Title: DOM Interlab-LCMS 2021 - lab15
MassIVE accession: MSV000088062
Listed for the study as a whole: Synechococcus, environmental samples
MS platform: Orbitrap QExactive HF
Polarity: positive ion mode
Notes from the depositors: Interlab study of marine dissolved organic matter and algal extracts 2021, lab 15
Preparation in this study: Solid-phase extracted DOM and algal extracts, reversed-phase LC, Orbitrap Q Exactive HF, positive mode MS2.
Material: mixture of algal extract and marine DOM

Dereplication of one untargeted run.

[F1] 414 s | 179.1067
179.107	100	precursor
161.096	10	C11H13O+
161.060	2
151.112	2	C10H15O+
151.076	5	C9H11O2+
147.044	2
137.096	2	C9H13O+
137.060	3	C8H9O2+
135.117	2	C10H15+
133.101	15	C10H13+
133.065	3	C9H9O+
123.081	2	C8H11O+
123.044	2	C7H7O2+
121.065	2	C8H9O+
119.086	5	C9H11+
119.049	3	C8H7O+
109.065	1	C7H9O+
107.086	9	C8H11+
105.070	4	C8H9+
95.050	1	C6H7O+
93.070	3	C7H9+
91.055	2	C7H7+
Call: Ion formula C11H15O2+; adduct and structure open.

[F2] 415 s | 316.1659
316.167	100	precursor
301.142	4	C16H19N3O3+•
299.139	2	C17H19N2O3+
288.121	1
286.119	4	C15H16N3O3+
284.140	12	C16H18N3O2+
284.090	1
269.116	4	C15H15N3O2+•
267.113	2	C16H15N2O2+
256.146	1
256.097	1	C15H14NO3+
254.093	1	C14H12N3O2+
243.137	1
242.129	4	C14H16N3O+
239.118	3	C15H15N2O+
229.121	2	C13H15N3O+•
228.113	2	C13H14N3O+
228.101	1
227.107	1	C15H15O2+
225.102	2	C14H13N2O+
214.097	1
147.055	2	C8H7N2O+
Call: Ion C17H22N3O3+, likely [M+H]+ of C17H21N3O3; structure open.

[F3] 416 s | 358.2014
358.201	100	precursor
326.175	2	C20H24NO3+
268.191	3
257.117	2	C16H17O3+
148.112	57	C10H14N+
Call: Ion formula C21H28NO4+; adduct and structure open.

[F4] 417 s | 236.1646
236.165	100	precursor
204.138	44	C13H18NO+
176.143	4	C12H18N+
176.071	2
Call: Ion C14H22NO2+, likely [M+H]+ of C14H21NO2; structure open.

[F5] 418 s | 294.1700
294.170	100	precursor
276.123	5
262.144	14	C15H20NO3+
262.107	9
248.128	4	C14H18NO3+
234.149	14	C14H20NO2+
234.112	10	C13H16NO3+
234.075	5
230.118	5	C14H16NO2+
220.097	4	C12H14NO3+
206.118	5	C12H16NO2+
205.123	5	C13H17O2+
202.123	11	C13H16NO+
192.102	4	C11H14NO2+
174.092	4	C11H12NO+
173.096	4	C12H13O+
166.086	5	C9H12NO2+
159.065	4	C7H11O4+
140.071	5	C7H10NO2+
119.086	3	C9H11+
95.086	11	C7H11+
80.050	10	C5H6N+
Call: Ion formula C16H24NO4+; adduct and structure open.

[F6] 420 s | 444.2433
444.239	30
303.337	6
218.269	4
161.081	12	C7H13O4+
117.055	100	C5H9O3+
59.050	11	C3H7O+
Call: Ion C18H38NO11+, likely [M+NH4]+ of C18H34O11; structure open.
Candidates for C18H34O11 [M+NH4]+, with the chance of each: COC(=O)COCCOCCOCCOCCOCCOCCOCC(=O)OC 46%; O=C(O)CCOCCOCCOCCOCCOCCOCCOCCC(=O)O 5%; other 49%

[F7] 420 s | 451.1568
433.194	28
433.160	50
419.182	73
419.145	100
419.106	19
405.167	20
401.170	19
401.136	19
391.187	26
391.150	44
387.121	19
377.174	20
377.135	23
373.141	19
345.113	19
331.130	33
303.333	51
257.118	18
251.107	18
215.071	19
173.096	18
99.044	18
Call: No annotation.

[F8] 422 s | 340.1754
340.175	100	precursor
322.130	10
308.149	18	C16H22NO5+
308.113	15
294.170	41	C16H24NO4+
280.154	11
280.119	14	C14H18NO5+
262.144	24	C15H20NO3+
262.107	8	C14H16NO4+
248.092	8
234.149	10	C14H20NO2+
234.112	8	C13H16NO3+
230.118	8	C14H16NO2+
220.097	10	C12H14NO3+
207.138	8	C13H19O2+
206.118	8	C12H16NO2+
203.107	23	C13H15O2+
202.123	17	C13H16NO+
175.112	19	C12H15O+
166.086	8	C9H12NO2+
95.086	11	C7H11+
88.040	7	C3H6NO2+
Call: Ion C17H26NO6+, likely [M+H]+ of C17H25NO6; structure open. Class: Carboxylic acids and derivatives.

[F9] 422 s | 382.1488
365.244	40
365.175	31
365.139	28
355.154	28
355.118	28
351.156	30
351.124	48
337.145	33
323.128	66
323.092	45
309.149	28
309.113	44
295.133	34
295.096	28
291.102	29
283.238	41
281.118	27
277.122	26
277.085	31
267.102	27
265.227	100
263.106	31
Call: No annotation.

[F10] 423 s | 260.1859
260.186	77	precursor
232.095	7
228.100	5
200.107	8
200.079	4
200.070	7
186.149	100	C10H20NO2+
179.107	11	C11H15O2+
161.096	6	C11H13O+
154.123	14	C9H16NO+
151.112	4	C10H15O+
133.101	10	C10H13+
Call: Ion formula C13H26NO4+; adduct and structure open.

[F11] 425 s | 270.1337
270.134	34	precursor
196.097	100	C10H14NO3+
154.086	4	C8H12NO2+
136.076	8	C8H10NO+
Call: Ion formula C13H20NO5+; adduct and structure open.

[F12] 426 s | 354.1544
354.156	67	precursor
336.145	16	C17H22NO6+
322.164	30
322.129	30	C16H20NO6+
308.186	43
304.118	13	C16H18NO5+
294.170	37
294.136	19
276.123	13	C15H18NO4+
262.144	20	C15H20NO3+
262.107	17	C14H16NO4+
235.133	22	C14H19O3+
234.149	15	C14H20NO2+
234.112	12	C13H16NO3+
230.117	16	C14H16NO2+
207.138	19	C13H19O2+
203.107	55	C13H15O2+
202.123	29	C13H16NO+
175.112	44	C12H15O+
155.107	19	C9H15O2+
95.086	36	C7H11+
88.040	100	C3H6NO2+
Call: Ion C17H24NO7+, likely [M+H]+ of C17H23NO7; structure open.

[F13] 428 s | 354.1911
354.191	100	precursor
322.165	9	C17H24NO5+
322.129	6
308.186	4	C17H26NO4+
294.170	13	C16H24NO4+
294.136	3
290.138	3	C16H20NO4+
267.159	3	C15H23O4+
262.144	6	C15H20NO3+
248.128	2	C14H18NO3+
235.133	8	C14H19O3+
234.149	5	C14H20NO2+
230.118	6
220.097	3	C12H14NO3+
207.138	6	C13H19O2+
203.107	19	C13H15O2+
202.123	9	C13H16NO+
179.107	3	C11H15O2+
175.112	12	C12H15O+
155.107	5	C9H15O2+
95.086	10	C7H11+
88.040	34	C3H6NO2+
Call: Ion formula C18H28NO6+; adduct and structure open.

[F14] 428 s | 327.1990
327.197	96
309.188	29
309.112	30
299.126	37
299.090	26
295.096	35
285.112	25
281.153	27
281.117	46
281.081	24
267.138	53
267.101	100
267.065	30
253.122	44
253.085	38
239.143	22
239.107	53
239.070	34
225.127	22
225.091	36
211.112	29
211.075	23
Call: No confident match or formula.

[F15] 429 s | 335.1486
335.147	100	precursor
317.139	25	C18H21O5+
317.099	30
307.134	31
303.138	38
289.144	24	C17H21O4+
289.106	34
275.142	33
275.105	42
275.091	46	C15H15O5+
261.112	25	C15H17O4+
257.117	24	C16H17O3+
257.081	26	C15H13O4+
247.097	27	C14H15O4+
243.102	24	C15H15O3+
233.081	24	C13H13O4+
229.086	40	C14H13O3+
215.107	32	C14H15O2+
215.070	34	C13H11O3+
201.091	37	C13H13O2+
187.075	28	C12H11O2+
173.096	26	C12H13O+
Call: Ion formula C18H23O6+; adduct and structure open.

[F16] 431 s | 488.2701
488.270	14	precursor
303.328	4
161.081	15	C7H13O4+
117.055	100	C5H9O3+
59.050	15	C3H7O+
Call: Ion C20H42NO12+, likely [M+NH4]+ of C20H38O12; structure open.
Candidates for C20H38O12 [M+NH4]+, with the chance of each: COC(=O)COCCOCCOCCOCCOCCOCCOCCOCC(=O)OC 46%; O=C(O)CCOCCOCCOCCOCCOCCOCCOCCOCCC(=O)O 8%; other 46%

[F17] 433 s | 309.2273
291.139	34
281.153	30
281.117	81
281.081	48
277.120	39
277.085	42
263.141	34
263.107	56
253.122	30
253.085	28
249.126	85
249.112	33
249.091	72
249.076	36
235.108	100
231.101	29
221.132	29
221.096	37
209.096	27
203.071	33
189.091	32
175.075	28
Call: Unknown.

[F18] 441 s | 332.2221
332.222	100	precursor
314.138	1
304.117	1
303.340	1
300.196	4	C19H26NO2+
300.160	1
300.122	2
300.085	1
296.222	3
286.142	1
278.211	2	C17H28NO2+
272.126	2
272.092	2
268.169	2	C18H22NO+
258.113	1
244.095	1
226.159	4	C16H20N+
224.143	1
214.159	1	C15H20N+
198.127	2	C14H16N+
184.112	1	C13H14N+
146.096	7	C10H12N+
Call: Ion formula C20H30NO3+; adduct and structure open.

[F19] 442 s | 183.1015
183.102	61	precursor
168.093	12
165.091	11	C10H13O2+
155.085	22
153.070	4
151.075	14	C9H11O2+
151.039	4
133.065	8	C9H9O+
123.081	100	C8H11O+
109.065	9	C7H9O+
105.070	9	C8H9+
95.086	5	C7H11+
Call: Ion formula C10H15O3+; adduct and structure open.

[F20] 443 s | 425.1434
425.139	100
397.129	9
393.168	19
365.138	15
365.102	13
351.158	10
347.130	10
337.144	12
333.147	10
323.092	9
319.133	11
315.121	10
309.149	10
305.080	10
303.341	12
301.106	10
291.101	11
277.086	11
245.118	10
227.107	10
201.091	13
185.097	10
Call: Unassigned.
